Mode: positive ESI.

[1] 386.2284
195.1127	999	C10H15N2O2+ (loss of C8H17NO4)
368.2177	597	C18H30N3O5+ (loss of H2O)
86.0969	403	C5H12N+
98.0604	309	C5H8NO+
223.1075	305	C11H15N2O3+ (loss of C7H17NO3)
146.1175	167	C7H16NO2+
116.0708	139	C5H10NO2+
243.1701	136	C12H23N2O3+ (loss of C6H9NO3)
114.0915	107	C6H12NO+
84.0449	91	C4H6NO+
84.0813	83	C5H10N+
181.0970	77	C9H13N2O2+
143.1178	76	C7H15N2O+
213.1232	74	C10H17N2O3+ (loss of C8H15NO3)
129.1022	71	C6H13N2O+
209.0918	55	C10H13N2O3+ (loss of C8H19NO3)
227.1751	50	C12H23N2O2+ (loss of C6H9NO4)
120.0809	48
130.0863	33
144.0654	31
102.0553	30
104.0710	29
110.0716	28
241.1180	24
386.2278	22	precursor
136.0757	21
161.1285	21
211.1437	17
ID: Likely formula C18H31N3O6 ([M+H]+, ion C18H32N3O6+). Likely class: Polypeptides. Elutes at 4.5 min.

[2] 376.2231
277.1546	999	C15H21N2O3+ (loss of C5H9NO)
180.1019	294	C10H14NO2+ (loss of C10H16N2O2)
169.1335	278	C9H17N2O+
197.1285	202	C10H17N2O2+ (loss of C10H13NO2)
120.0810	167
86.0970	91	C5H12N+
130.0864	77	C6H12NO2+
98.0605	39
229.1547	31
217.1338	25
84.0813	19
126.0552	18
129.1024	17
164.0738	16
185.1648	16
201.1236	15
84.0449	15
110.0716	15
116.0709	15
146.1176	13
243.1704	13
202.1270	13
219.1493	13
203.1281	12
102.0554	12
136.0758	11
104.0533	11
87.1003	10
ID: Likely formula C20H29N3O4 ([M+H]+, ion C20H30N3O4+). Elutes at 4.8 min.
Structure candidates for C20H29N3O4 [M+H]+, most likely first: COC(=O)C(Cc1ccccc1)NC(=O)C(NC(=O)C1CCCN1)C(C)C (in silico), p=0.08 | COC(=O)C(Cc1ccccc1)NC(=O)C1CCCN1C(=O)C(N)C(C)C (in silico), p=0.04 | not listed, p=0.88

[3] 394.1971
120.0809	999
180.1018	854	C10H14NO2+
187.1076	755	C8H15N2O3+
86.0969	693	C5H12N+
155.0814	650	C7H11N2O2+
169.0970	630	C8H13N2O2+
201.1232	474	C9H17N2O3+ (loss of C10H11NO3)
116.0708	380	C5H10NO2+
197.0919	378	C9H13N2O3+ (loss of C10H15NO3)
164.0738	319
215.1024	279	C9H15N2O4+ (loss of C10H13NO2)
104.0531	251
98.0604	219	C5H8NO+
84.0449	185	C4H6NO+
147.0473	165
84.0813	143	C5H10N+
129.1022	136	C6H13N2O+
110.0603	108	C6H8NO+
142.0862	101	C7H12NO2+
166.0861	79	C9H12NO2+
146.1175	73	C7H16NO2+
183.1126	66	C9H15N2O2+
229.1187	58	C10H17N2O4+ (loss of C9H11NO2)
376.1860	58
305.1492	57	C16H21N2O4+ (loss of C3H7NO2)
298.6826	57
226.1544	55	C11H20N3O2+ (loss of C8H8O4)
183.0765	53	C8H11N2O3+
ID: Likely formula C19H27N3O6 ([M+H]+, ion C19H28N3O6+). Elutes at 4.7 min.

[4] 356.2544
130.0863	999	C6H12NO2+
86.0970	326	C5H12N+
199.1804	154	C11H23N2O+ (loss of C7H11NO3)
117.0549	118	C5H9O3+
227.1752	36
120.0810	17
243.1704	14
84.0813	10
ID: Ion formula C18H34N3O4+; adduct and structure open. Elutes at 4.8 min.

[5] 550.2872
86.0970	999	C5H12N+
120.0810	817
129.1024	636	C6H13N2O+
84.0814	576	C5H10N+
362.1709	433	C18H24N3O5+ (loss of C8H16N2O3)
201.1234	392	C9H17N2O3+
219.1492	362	C13H19N2O+
116.0709	303	C5H10NO2+
84.0450	244	C4H6NO+
136.0758	242	C8H10NO+
247.1441	194	C14H19N2O2+
229.1183	147	C10H17N2O4+
256.1653	138	C12H22N3O3+
102.0554	136	C4H8NO2+
215.1391	132	C10H19N2O3+
144.0656	105	C6H10NO3+
157.1336	101	C8H17N2O+
185.1284	101	C9H17N2O2+
110.0716	98	C5H8N3+
171.1491	93	C9H19N2O+
196.0967	89	C10H14NO3+
176.0919	81	C7H14NO4+
243.1336	77	C11H19N2O4+
161.0921	76	C6H13N2O3+
146.1176	72	C7H16NO2+
143.1179	70	C7H15N2O+
183.1127	69	C9H15N2O2+
263.1035	68	C13H15N2O4+
ID: Likely formula C26H39N5O8 ([M+H]+, ion C26H40N5O8+). Elutes at 4.5 min.

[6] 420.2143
195.1129	999	C10H15N2O2+
402.2021	487
98.0605	415	C5H8NO+
120.0810	325
86.0970	321	C5H12N+
223.1077	291	C11H15N2O3+ (loss of C7H19NO3S)
116.0709	262	C5H10NO2+
211.1441	259	C11H19N2O2+
229.1546	232	C11H21N2O3+ (loss of C7H13NO3S)
180.1019	230	C10H14NO2+
130.0864	225	C6H12NO2+
84.0450	150	C4H6NO+
164.0739	146	C6H14NO2S+
277.1548	113	C15H21N2O3+ (loss of C3H13NO3S)
129.1024	102	C6H13N2O+
239.1389	98	C12H19N2O3+ (loss of C6H15NO3S)
213.1234	95	C10H17N2O3+
181.0969	83	C9H13N2O2+
104.0532	75	C4H10NS+
197.1285	75	C10H17N2O2+
84.0814	68	C5H10N+
184.1332	56	C10H18NO2+
245.1287	54
340.1867	53	C16H26N3O5+ (loss of C2H8OS)
144.0656	53	C6H10NO3+
209.0920	51	C10H13N2O3+
147.0475	47	C6H11O2S+
110.0716	41	C5H8N3+
ID: Likely formula C18H33N3O6S ([M+H]+, ion C18H34N3O6S+). Elutes at 4.9 min.

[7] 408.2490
86.0970	999	C5H12N+
185.1649	570	C10H21N2O+
196.0968	523	C10H14NO3+
120.0810	510
136.0758	431	C8H10NO+
249.1233	306	C13H17N2O3+ (loss of C8H17NO2)
179.0703	287	C10H11O3+
213.1597	184	C11H21N2O2+ (loss of C10H13NO3)
116.0709	130	C5H10NO2+
102.0554	121	C4H8NO2+
129.1024	119	C6H13N2O+
84.0814	118	C5H10N+
84.0450	109	C4H6NO+
215.1389	105	C10H19N2O3+ (loss of C11H15NO2)
249.1596	100	C14H21N2O2+ (loss of C7H13NO3)
180.1019	83	C10H14NO2+
137.0598	81	C8H9O2+
201.1234	76	C9H17N2O3+
277.1180	67	C14H17N2O4+ (loss of C7H17NO)
130.0653	59	C9H8N+
217.0975	54	C12H13N2O2+ (loss of C9H21NO3)
243.1339	50	C11H19N2O4+ (loss of C10H15NO)
277.1542	48	C15H21N2O3+ (loss of C6H13NO2)
408.2450	47	precursor
110.0716	47	C5H8N3+
143.1180	46	C7H15N2O+
132.1020	46	C6H14NO2+
130.0863	46	C6H12NO2+
ID: Likely formula C21H33N3O5 ([M+H]+, ion C21H34N3O5+). Elutes at 4.7 min.

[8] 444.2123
221.1284	999	C12H17N2O2+
86.0970	815	C5H12N+
196.0968	423	C10H14NO3+
120.0810	415
129.1023	286	C6H13N2O+
136.0757	270	C8H10NO+
179.0702	235	C10H11O3+
84.0813	229	C5H10N+
101.0713	190	C4H9N2O+
84.0450	179	C4H6NO+
116.0709	178	C5H10NO2+
249.1232	143	C13H17N2O3+ (loss of C10H13NO3)
176.1070	99	C11H14NO+
146.1176	98	C7H16NO2+
157.1335	82	C8H17N2O+
177.1024	76	C10H13N2O+
137.0598	75	C8H9O2+
144.0655	71	C6H10NO3+
176.0917	68	C7H14NO4+
187.1441	67	C9H19N2O2+
143.1179	66	C7H15N2O+
102.0554	65	C4H8NO2+
127.0867	60	C6H11N2O+
215.1389	57	C10H19N2O3+
87.1002	55
158.0963	51	C11H12N+
237.1227	49
180.1017	46	C10H14NO2+
ID: Likely formula C23H29N3O6 ([M+H]+, ion C23H30N3O6+). Elutes at 4.7 min.

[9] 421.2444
180.1019	999	C10H14NO2+
120.0810	980
196.1445	975	C10H18N3O+
197.1284	549	C10H17N2O2+
214.1549	540	C10H20N3O2+
86.0970	472	C5H12N+
129.0660	444	C5H9N2O2+
224.1393	298	C11H18N3O2+ (loss of C10H15NO3)
84.0450	227	C4H6NO+
83.0610	210	C4H7N2+
403.2340	171	C21H31N4O4+ (loss of H2O)
169.1335	145	C9H17N2O+
242.1498	122	C11H20N3O3+ (loss of C10H13NO2)
101.0713	75	C4H9N2O+
116.0709	70	C5H10NO2+
129.1024	65	C6H13N2O+
225.1233	55	C11H17N2O3+ (loss of C10H16N2O2)
84.0814	55	C5H10N+
152.1070	40	C9H14NO+
163.0753	40	C10H11O2+
141.0658	36
121.0650	29
143.1180	25
146.1175	25
131.0493	25
102.0553	24
110.0715	21
136.0756	20
ID: Likely formula C21H32N4O5 ([M+H]+, ion C21H33N4O5+). Elutes at 5.0 min.
Structure candidates for C21H32N4O5 [M+H]+, most likely first: COC(=O)C(Cc1ccccc1)NC(=O)C(CC(C)C)NC(=O)C(N)CCC(N)=O (in silico), p=0.17 | not listed, p=0.83

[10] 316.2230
86.0970	999	C5H12N+
146.1176	404	C7H16NO2+ (loss of C8H14N2O2)
203.1391	292	C9H19N2O3+ (loss of C6H11NO)
143.1180	248	C7H15N2O+ (loss of C8H15NO3)
171.1128	130
316.2253	70	precursor
120.0810	48
84.0450	47
116.0709	43	C5H10NO2+
129.1023	39	C6H13N2O+ (loss of C9H17NO3)
84.0814	39	C5H10N+
144.0656	30
102.0554	19
176.0919	18
185.1646	16	C10H21N2O+ (loss of C5H9NO3)
271.2017	16
132.1019	13	C6H14NO2+ (loss of C9H16N2O2)
157.1337	13	C8H17N2O+ (loss of C7H13NO3)
215.1389	13
199.1802	13	C11H23N2O+ (loss of C4H7NO3)
110.0718	12
254.1498	12
201.1238	11
130.0865	11
87.1003	11
ID: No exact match. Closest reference: H-Leu-Ile-OH, CCC(C)C(NC(=O)C(N)CC(C)C)C(=O)O ([M+H]+ 245.1860), shifted by +71.0371 (+C3H5NO). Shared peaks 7, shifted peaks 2. Likely C15H29N3O4, observed as [M+H]+. The formula is firmer than the structure. Elutes at 4.6 min.

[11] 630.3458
141.0658	999	C6H9N2O2+
86.0970	813	C5H12N+
201.0869	561	C8H13N2O4+
173.0921	378	C7H13N2O3+
485.2354	353	C20H33N6O8+ (loss of C7H15NO2)
440.2139	350	C19H30N5O7+ (loss of C8H18N2O3)
172.0716	312	C6H10N3O3+
301.1137	288
241.1545	272	C12H21N2O3+
372.1513	257	C14H22N5O7+
327.1297	241
240.1341	214	C11H18N3O3+
468.2089	212	C20H30N5O8+ (loss of C7H18N2O2)
457.2403	207	C19H33N6O7+ (loss of C8H15NO3)
102.0553	197	C4H8NO2+
200.1391	181	C9H18N3O2+
146.1175	180	C7H16NO2+
127.0504	173	C5H7N2O2+
269.1494	171	C13H21N2O4+
87.0558	171	C3H7N2O+
187.0714	150	C7H11N2O4+
253.0814	135	C11H13N2O5+
285.1553	133
258.1083	133	C10H16N3O5+
355.1246	132	C14H19N4O7+
112.1123	129	C7H14N+
183.1128	126	C9H15N2O2+
129.1023	119	C6H13N2O+
ID: Likely formula C27H47N7O10 ([M+H]+, ion C27H48N7O10+). Elutes at 5.1 min.

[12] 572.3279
86.0970	999	C5H12N+
162.0761	364	C6H12NO4+
197.1285	342	C10H17N2O2+
169.1335	322	C9H17N2O+
181.0970	319	C9H13N2O2+
84.0450	288	C4H6NO+
116.0709	280	C5H10NO2+
199.1077	276	C9H15N2O3+
129.1023	267	C6H13N2O+
84.0813	249	C5H10N+
298.1759	229	C14H24N3O4+
187.1440	225	C9H19N2O2+
572.3316	213	precursor
102.0553	203	C4H8NO2+
280.1653	185	C14H22N3O3+
215.1389	175	C10H19N2O3+
171.1127	168	C8H15N2O2+
120.0809	156
136.0757	124	C8H10NO+
275.1600	122	C12H23N2O5+
473.2608	115	C21H37N4O8+ (loss of C5H9NO)
294.1810	112	C15H24N3O3+
155.0815	110	C7H11N2O2+
176.0918	105	C7H14NO4+
383.2652	101
144.0656	101	C6H10NO3+
110.0716	96	C5H8N3+
254.1496	91	C12H20N3O3+
ID: Likely formula C26H45N5O9 ([M+H]+, ion C26H46N5O9+). Elutes at 4.5 min.

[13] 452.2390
211.1441	999	C11H19N2O2+
229.1546	872	C11H21N2O3+
86.0970	460	C5H12N+
196.0968	452	C10H14NO3+
239.1389	397	C12H19N2O3+
136.0757	321	C8H10NO+
116.0709	284	C5H10NO2+
179.0702	236	C10H11O3+
98.0604	231	C5H8NO+
84.0450	220	C4H6NO+
197.1285	217	C10H17N2O2+
184.1332	202	C10H18NO2+
257.1495	134	C12H21N2O4+ (loss of C10H13NO3)
120.0810	122
84.0813	117	C5H10N+
129.1023	94	C6H13N2O+
129.0659	85	C5H9N2O2+
141.0658	74	C6H9N2O2+
137.0597	73	C8H9O2+
434.2277	46
152.1069	46	C9H14NO+
143.1179	46	C7H15N2O+
225.1233	46	C11H17N2O3+
144.0656	45	C6H10NO3+
102.0553	44	C4H8NO2+
173.1286	44	C8H17N2O2+
110.0716	43	C5H8N3+
309.1807	39
ID: Likely formula C22H33N3O7 ([M+H]+, ion C22H34N3O7+). Elutes at 4.8 min.

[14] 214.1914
214.1914	999	precursor
154.1591	127	C10H20N+ (loss of CH4N2O)
196.1809	100	C11H22N3+ (loss of H2O)
85.0766	58	C4H9N2+ (loss of C7H15NO)
167.1543	29	C10H19N2+ (loss of CH5NO)
179.1543	20	C11H19N2+ (loss of H2O + NH3)
197.1173	19
154.1230	16	C9H16NO+ (loss of C2H8N2)
155.1431	15	C10H19O+ (loss of CH5N3)
152.1434	13	C10H18N+ (loss of CH6N2O)
112.0873	12	C5H10N3+ (loss of C6H14O)
95.0860	9	C7H11+ (loss of C4H13N3O)
186.0912	9
179.1066	8
81.0705	7	C6H9+ (loss of C5H15N3O)
169.1701	7	C10H21N2+ (loss of CH3NO)
135.1169	5	C10H15+ (loss of CH9N3O)
182.1176	5
ID: Likely formula C11H23N3O ([M+H]+, ion C11H24N3O+). Elutes at 4.9 min.

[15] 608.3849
89.0602	999	C4H9O2+
133.0860	639	C6H13O3+
86.0970	322
177.1121	158	C8H17O4+
120.0809	138
87.0446	137	C4H7O2+
116.0708	112
129.1023	100
84.0813	93
84.0449	91
136.0757	75
180.1018	66	C10H14NO2+
102.0553	44
144.0656	41
591.3586	40	C26H55O14+ (loss of NH3)
131.0704	40	C6H11O3+
110.0716	40
173.1284	39
176.0917	38
201.1234	35
215.1387	35
187.1077	34
146.1174	29
157.1335	29
143.1179	27
183.1126	24
221.1387	24
199.1804	23
ID: Ion formula C26H58NO14+; adduct and structure open. Likely class: Organooxygen compounds. Elutes at 4.6 min.

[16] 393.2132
186.1237	999	C8H16N3O2+
120.0810	849
180.1018	743	C10H14NO2+
86.0970	570	C5H12N+
129.1023	532	C6H13N2O+
237.1231	425	C12H17N2O3+ (loss of C7H12N2O2)
177.1022	313	C10H13N2O+
141.1022	245	C7H13N2O+
214.1185	220	C9H16N3O3+ (loss of C10H13NO2)
169.0971	211	C8H13N2O2+
127.0867	175	C6H11N2O+
84.0813	164	C5H10N+
234.1235	135	C12H16N3O2+ (loss of C7H13NO3)
84.0449	116	C4H6NO+
116.0709	113	C5H10NO2+
157.0971	86	C7H13N2O2+
110.0716	82	C5H8N3+
375.2024	79	C19H27N4O4+ (loss of H2O)
102.0553	70	C4H8NO2+
143.1178	61	C7H15N2O+
136.0758	56	C8H10NO+
205.0971	53	C11H13N2O2+ (loss of C8H16N2O3)
132.1019	52	C6H14NO2+
87.0558	50	C3H7N2O+
130.0863	47	C6H12NO2+
130.0653	46	C9H8N+
215.1389	45	C10H19N2O3+ (loss of C9H10N2O2)
104.0710	42	C4H10NO2+
ID: Likely formula C19H28N4O5 ([M+H]+, ion C19H29N4O5+). Elutes at 4.5 min.

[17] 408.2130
120.0810	999
180.1019	893	C10H14NO2+
169.0972	837	C8H13N2O2+
261.1266	673	C17H15N3+•
136.0757	620	C8H10NO+
86.0970	480	C5H12N+
201.1233	465	C9H17N2O3+
217.1347	415	C13H17N2O+ (loss of C7H13NO5)
229.1183	343	C10H17N2O4+ (loss of C10H13NO2)
164.0739	314
235.1440	301	C13H19N2O2+ (loss of C7H11NO4)
309.1438	212
245.1291	175	C14H17N2O2+ (loss of C6H13NO4)
102.0554	155	C4H8NO2+
249.1233	150	C13H17N2O3+ (loss of C7H13NO3)
146.1176	147	C7H16NO2+
104.0532	131
172.1155	94
116.0709	88	C5H10NO2+
263.1390	86	C14H19N2O3+ (loss of C6H11NO3)
215.1389	84	C10H19N2O3+ (loss of C10H11NO3)
156.1019	83	C8H14NO2+
147.0474	74
84.0813	71	C5H10N+
277.1178	69	C14H17N2O4+ (loss of C6H13NO2)
124.0758	69	C7H10NO+
84.0450	62	C4H6NO+
129.1024	56	C6H13N2O+
ID: Likely formula C20H29N3O6 ([M+H]+, ion C20H30N3O6+). Elutes at 5.0 min.

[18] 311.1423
180.1018	999	C10H14NO2+ (loss of C5H9NOS)
104.0532	951	C4H10NS+
120.0809	781
263.1389	61	C14H19N2O3+ (loss of CH4S)
311.1418	51	precursor
86.0970	45	C5H12N+
251.1207	43	C13H19N2OS+ (loss of C2H4O2)
163.0752	39
206.0997	34
121.0649	31
131.0491	21
136.0756	20
132.0808	18
84.0814	16
294.1147	16
246.1123	16
186.0912	15
129.1022	14
84.0449	13
130.0651	12
103.0545	11
175.0869	11
91.0547	10
ID: Likely formula C15H22N2O3S ([M+H]+, ion C15H23N2O3S+). Elutes at 4.8 min.
Structure candidates for C15H22N2O3S [M+H]+, most likely first: COC(=O)C(Cc1ccccc1)NC(=O)C(N)CCSC (in silico), p=0.22 | not listed, p=0.78

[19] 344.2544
171.1490	999	C9H19N2O+ (loss of C8H15NO3)
146.1174	453	C7H16NO2+ (loss of C10H18N2O2)
86.0969	413	C5H12N+
199.1439	368	C10H19N2O2+ (loss of C7H15NO2)
185.1647	191	C10H21N2O+ (loss of C7H13NO3)
245.1857	80	C12H25N2O3+ (loss of C5H9NO)
132.1019	71	C6H14NO2+
213.1595	70	C11H21N2O2+ (loss of C6H13NO2)
231.1703	12
ID: Likely formula C17H33N3O4 ([M+H]+, ion C17H34N3O4+). Elutes at 4.9 min.

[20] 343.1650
136.0756	999	C8H10NO+
180.1016	414	C10H14NO2+ (loss of C9H9NO2)
120.0808	389
119.0493	83	C8H7O+
91.0546	71	C7H7+
86.0969	45	C5H12N+
343.1644	30	precursor
146.0599	22	C9H8NO+ (loss of C10H15NO3)
220.0965	22	C12H14NO3+ (loss of C7H9NO)
169.1334	22
170.1369	21
129.1022	20
121.0648	19	C8H9O+
283.1436	18	C17H19N2O2+ (loss of C2H4O2)
163.0751	18
147.0439	16	C9H7O2+ (loss of C10H16N2O2)
84.0813	14
107.0493	12	C7H7O+
131.0491	11
141.0656	10
ID: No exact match. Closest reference: Tyr-Phe, NC(Cc1ccc(O)cc1)C(=O)NC(Cc1ccccc1)C(=O)O ([M+H]+ 329.1496), shifted by +14.0157 (+CH2). 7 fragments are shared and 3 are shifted. So [M+H]+ of C19H22N2O4. Likely change: one more CH2 (methylated form or homolog). Treat the relationship as a lead only. Elutes at 4.6 min.

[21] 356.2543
243.1703	999	C12H23N2O3+ (loss of C6H11NO)
183.1493	570	C10H19N2O+ (loss of C8H15NO3)
86.0970	364	C5H12N+
211.1442	297	C11H19N2O2+ (loss of C7H15NO2)
356.2552	143	precursor
146.1176	140	C7H16NO2+
120.0810	105
158.0725	39
98.0605	36	C5H8NO+
114.0917	36
84.0814	31	C5H10N+
177.1026	28
259.2017	26
132.1020	25	C6H14NO2+
130.0863	24	C6H12NO2+
197.1287	22
84.0450	21	C4H6NO+
320.2225	20
129.1024	18	C6H13N2O+
126.0551	18	C6H8NO2+
116.0710	16	C5H10NO2+
321.1329	14
136.0759	14
102.0554	13
159.0804	11
339.1433	11
297.0127	10
264.9861	10
ID: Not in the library, but it fragments like diprotin A (CCC(C)C(N)C(=O)N1CCCC1C(=O)NC(C(=O)O)C(C)CC) offset by +14.0157 = +CH2. 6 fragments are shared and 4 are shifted. Ion C18H34N3O4+, neutral C18H33N3O4. The formula is firmer than the structure. Elutes at 5.1 min.

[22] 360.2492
187.1440	999	C9H19N2O2+ (loss of C8H15NO3)
86.0970	308	C5H12N+
146.1175	194	C7H16NO2+
215.1389	182	C10H19N2O3+ (loss of C7H15NO2)
101.0713	139	C4H9N2O+
142.1226	76	C8H16NO+
143.1179	59	C7H15N2O+
84.0449	28
120.0809	16
169.1334	15
259.2014	11
84.0813	11
247.1649	10
ID: Likely formula C17H33N3O5 ([M+H]+, ion C17H34N3O5+). Elutes at 4.9 min.

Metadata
Organism listed for the study: Lingulodinium
Instrument: Q Exactive
Study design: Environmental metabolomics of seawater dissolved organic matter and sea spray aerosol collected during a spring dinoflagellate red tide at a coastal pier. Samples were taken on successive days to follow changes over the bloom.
Method: positive mode
Material: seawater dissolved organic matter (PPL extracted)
Setting: coastal pier, red tide bloom
Study: Environmental Metabolomics from Red Tide, Spring 2020 at Scripps Pier (San Diego, Southern California), TOM + SSA
Tags: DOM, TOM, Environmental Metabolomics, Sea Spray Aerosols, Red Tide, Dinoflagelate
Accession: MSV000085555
